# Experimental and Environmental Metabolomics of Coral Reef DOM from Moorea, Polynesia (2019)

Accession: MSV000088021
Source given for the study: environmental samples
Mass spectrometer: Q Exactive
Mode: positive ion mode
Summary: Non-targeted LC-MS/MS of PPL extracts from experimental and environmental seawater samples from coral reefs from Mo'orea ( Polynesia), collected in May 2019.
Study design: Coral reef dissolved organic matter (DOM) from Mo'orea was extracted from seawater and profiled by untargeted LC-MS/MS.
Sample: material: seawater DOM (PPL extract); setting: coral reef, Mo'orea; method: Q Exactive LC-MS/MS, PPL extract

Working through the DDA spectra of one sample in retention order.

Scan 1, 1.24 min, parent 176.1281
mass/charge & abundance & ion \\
98.0964 & 40 & C6H12N+ \\
101.0597 & 5 & C5H9O2+ \\
116.1070 & 65 & C6H14NO+ \\
130.0654 & 2 &  \\
134.1176 & 29 & C6H16NO2+ \\
140.1069 & 4 & C8H14NO+ \\
158.1176 & 100 & C8H16NO2+ \\
159.0551 & 2 &  \\
176.1276 & 5 & C8H18NO3+ (precursor) \\
Call: C8H18NO3+; most likely C8H17NO3 as [M+H]+. No structure assigned.
Structure candidates for C8H17NO3 [M+H]+, most likely first: N,N-bis(2-hydroxypropyl)acetamide, CC(=O)N(CC(C)O)CC(C)O 0.12; something else 0.88

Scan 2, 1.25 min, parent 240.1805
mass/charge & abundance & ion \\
89.0598 & 51 & C4H9O2+ \\
90.0631 & 3 &  \\
99.0441 & 4 & C5H7O2+ \\
103.0391 & 10 & C4H7O3+ \\
106.0370 & 2 &  \\
107.0704 & 5 & C4H11O3+ \\
133.0860 & 29 &  \\
151.0965 & 6 & C6H15O4+ \\
163.0757 & 2 &  \\
164.0799 & 3 &  \\
177.1125 & 6 & C8H17O4+ \\
181.0976 & 3 &  \\
194.0807 & 3 &  \\
194.1184 & 2 &  \\
195.1231 & 100 & C8H19O5+ \\
222.0405 & 2 &  \\
222.0738 & 3 &  \\
222.1145 & 3 &  \\
222.1500 & 2 &  \\
223.1080 & 3 &  \\
Call: C10H26NO5+; most likely C10H22O5 as [M+NH4]+. No structure assigned. Likely class: Organooxygen compounds.
Structure candidates for C10H22O5 [M+NH4]+, most likely first: 3,6,9,12-Tetraoxatetradecan-1-ol, CCOCCOCCOCCOCCO 0.43; something else 0.57

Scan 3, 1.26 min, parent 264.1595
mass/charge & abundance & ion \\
83.0493 & 1 &  \\
85.0650 & 1 &  \\
95.0492 & 1 &  \\
97.0649 & 1 &  \\
99.0440 & 1 &  \\
101.0598 & 1 & C5H9O2+ \\
103.0390 & 1 &  \\
109.0648 & 1 &  \\
110.0602 & 1 &  \\
113.0594 & 1 &  \\
125.0598 & 1 &  \\
134.0812 & 1 &  \\
134.0968 & 1 &  \\
144.0656 & 27 & C6H10NO3+ \\
151.0747 & 1 &  \\
156.1387 & 1 &  \\
162.0914 & 1 &  \\
165.0551 & 1 &  \\
165.0913 & 1 &  \\
174.1493 & 2 &  \\
183.1015 & 1 &  \\
190.0710 & 4 &  \\
200.1071 & 1 &  \\
204.1019 & 1 &  \\
211.0961 & 1 &  \\
218.0817 & 1 &  \\
218.1166 & 2 &  \\
220.1320 & 1 &  \\
229.0702 & 1 &  \\
229.1068 & 1 &  \\
236.0918 & 1 &  \\
246.0921 & 1 &  \\
246.1121 & 2 &  \\
246.1492 & 1 & C15H20NO2+ \\
247.1104 & 1 &  \\
264.1596 & 100 & C15H22NO3+ (precursor) \\
Call: Ion formula C15H22NO3+; adduct and structure open.

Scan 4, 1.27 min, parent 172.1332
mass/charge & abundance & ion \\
83.0856 & 14 & C6H11+ \\
90.0914 & 100 & C4H12NO+ \\
114.0912 & 3 &  \\
172.1337 & 47 & C9H18NO2+ (precursor) \\
Call: Ion formula C9H18NO2+; adduct and structure open.

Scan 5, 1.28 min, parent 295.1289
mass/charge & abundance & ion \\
93.0699 & 4 & C7H9+ \\
99.0441 & 4 & C5H7O2+ \\
107.0853 & 4 & C8H11+ \\
109.0648 & 3 & C7H9O+ \\
111.0442 & 3 & C6H7O2+ \\
119.0854 & 3 & C9H11+ \\
120.0809 & 4 & C8H10N+ \\
121.0647 & 3 & C8H9O+ \\
121.1011 & 3 & C9H13+ \\
123.0803 & 3 &  \\
125.0597 & 4 & C7H9O2+ \\
131.0858 & 3 & C10H11+ \\
135.0807 & 3 & C9H11O+ \\
136.0759 & 4 & C8H10NO+ \\
137.0952 & 10 & C9H13O+ \\
161.0963 & 4 & C11H13O+ \\
164.0699 & 3 & C9H10NO2+ \\
167.1066 & 3 & C10H15O2+ \\
173.0957 & 3 & C12H13O+ \\
217.1217 & 3 &  \\
231.1131 & 4 & C13H15N2O2+ \\
232.0978 & 3 & C13H14NO3+ \\
233.0924 & 3 & C12H13N2O3+ \\
233.1293 & 5 & C13H17N2O2+ \\
234.1131 & 4 & C13H16NO3+ \\
249.0864 & 3 & C12H13N2O4+ \\
249.1257 & 7 &  \\
250.1082 & 4 & C13H16NO4+ \\
251.1395 & 4 & C13H19N2O3+ \\
259.1072 & 6 & C14H15N2O3+ \\
260.0920 & 4 & C14H14NO4+ \\
277.0821 & 13 &  \\
277.1183 & 27 & C14H17N2O4+ \\
277.1487 & 3 &  \\
278.1064 & 5 &  \\
295.1300 & 100 & C14H19N2O5+ (precursor) \\
Call: Ion formula C14H19N2O5+; adduct and structure open.

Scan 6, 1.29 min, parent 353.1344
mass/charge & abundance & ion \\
85.0284 & 5 & C4H5O2+ \\
111.0441 & 6 & C6H7O2+ \\
115.0504 & 7 & C4H7N2O2+ \\
127.0505 & 10 & C5H7N2O2+ \\
135.0804 & 6 & C9H11O+ \\
136.0758 & 79 & C8H10NO+ \\
154.0504 & 5 & C7H8NO3+ \\
164.0710 & 7 & C9H10NO2+ \\
165.0551 & 12 & C9H9O3+ \\
170.0809 & 6 & C8H12NO3+ \\
175.1127 & 5 & C12H15O+ \\
182.0810 & 30 & C9H12NO3+ \\
193.0974 & 21 & C10H13N2O2+ \\
199.0763 & 5 & C13H11O2+ \\
233.0925 & 5 & C12H13N2O3+ \\
239.1032 & 27 & C11H15N2O4+ \\
246.1127 & 7 & C14H16NO3+ \\
263.1047 & 5 &  \\
275.1034 & 5 & C14H15N2O4+ \\
289.0818 & 5 & C14H13N2O5+ \\
289.1178 & 13 & C15H17N2O4+ \\
290.1034 & 7 &  \\
291.0979 & 7 & C14H15N2O5+ \\
291.1340 & 9 & C15H19N2O4+ \\
293.1133 & 9 & C14H17N2O5+ \\
307.0919 & 12 & C14H15N2O6+ \\
307.1290 & 16 & C15H19N2O5+ \\
308.1192 & 6 &  \\
317.1129 & 16 & C16H17N2O5+ \\
318.0995 & 12 &  \\
335.0871 & 15 &  \\
335.1247 & 55 & C16H19N2O6+ \\
335.1555 & 5 &  \\
336.1136 & 16 &  \\
336.1543 & 9 &  \\
353.1349 & 100 & C16H21N2O7+ (precursor) \\
Call: C16H21N2O7+; most likely C16H20N2O7 as [M+H]+. No structure assigned. Likely class: Carboxylic acids and derivatives.

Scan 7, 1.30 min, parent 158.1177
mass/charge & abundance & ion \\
76.0759 & 14 & C3H10NO+ \\
78.9973 & 5 &  \\
79.0544 & 6 & C6H7+ \\
81.0574 & 4 &  \\
83.0856 & 5 & C6H11+ \\
84.0809 & 8 & C5H10N+ \\
86.0966 & 6 & C5H12N+ \\
94.0652 & 9 & C6H8N+ \\
95.0491 & 2 & C6H7O+ \\
95.0856 & 9 & C7H11+ \\
96.0808 & 37 & C6H10N+ \\
97.0076 & 17 &  \\
97.0647 & 5 & C6H9O+ \\
98.0600 & 16 & C5H8NO+ \\
98.0681 & 3 &  \\
98.0965 & 37 & C6H12N+ \\
99.0440 & 5 & C5H7O2+ \\
100.0755 & 3 & C5H10NO+ \\
101.0596 & 3 & C5H9O2+ \\
102.0549 & 3 & C4H8NO2+ \\
102.0914 & 8 & C5H12NO+ \\
106.9920 & 28 &  \\
112.0758 & 45 & C6H10NO+ \\
112.1119 & 2 & C7H14N+ \\
113.0597 & 2 &  \\
114.0552 & 2 & C5H8NO2+ \\
114.0914 & 49 & C6H12NO+ \\
116.0707 & 8 & C5H10NO2+ \\
116.1070 & 43 & C6H14NO+ \\
125.0026 & 32 &  \\
130.0863 & 4 & C6H12NO2+ \\
140.0703 & 16 &  \\
140.1072 & 7 & C8H14NO+ \\
140.1432 & 3 &  \\
141.0545 & 2 &  \\
158.1175 & 100 & C8H16NO2+ (precursor) \\
Call: Ion formula C8H16NO2+; adduct and structure open.

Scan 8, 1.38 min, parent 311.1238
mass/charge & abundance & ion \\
86.0965 & 5 & C5H12N+ \\
95.0494 & 4 & C6H7O+ \\
99.0439 & 4 & C5H7O2+ \\
105.0700 & 5 & C8H9+ \\
109.0649 & 6 & C7H9O+ \\
110.0601 & 7 & C6H8NO+ \\
119.0856 & 5 & C9H11+ \\
120.0808 & 4 & C8H10N+ \\
124.0761 & 6 & C7H10NO+ \\
126.0550 & 5 & C6H8NO2+ \\
131.0853 & 4 & C10H11+ \\
133.1011 & 5 & C10H13+ \\
136.0756 & 11 & C8H10NO+ \\
137.0597 & 4 & C8H9O2+ \\
151.0754 & 4 & C9H11O2+ \\
176.1071 & 5 & C11H14NO+ \\
178.0859 & 4 & C10H12NO2+ \\
182.0814 & 6 & C9H12NO3+ \\
204.1013 & 8 & C12H14NO2+ \\
206.0815 & 4 & C11H12NO3+ \\
209.1173 & 5 & C12H17O3+ \\
217.1040 & 5 &  \\
232.0970 & 6 & C13H14NO3+ \\
247.1076 & 12 & C13H15N2O3+ \\
248.0905 & 9 &  \\
249.1247 & 9 &  \\
250.1085 & 4 & C13H16NO4+ \\
251.1030 & 5 & C12H15N2O4+ \\
265.1183 & 14 & C13H17N2O4+ \\
266.1030 & 6 & C13H16NO5+ \\
275.1021 & 13 & C14H15N2O4+ \\
276.0872 & 6 & C14H14NO5+ \\
293.1132 & 50 & C14H17N2O5+ \\
293.1482 & 9 &  \\
294.0992 & 15 &  \\
311.1242 & 100 & C14H19N2O6+ (precursor) \\
Call: C14H19N2O6+; most likely C14H18N2O6 as [M+H]+. No structure assigned.
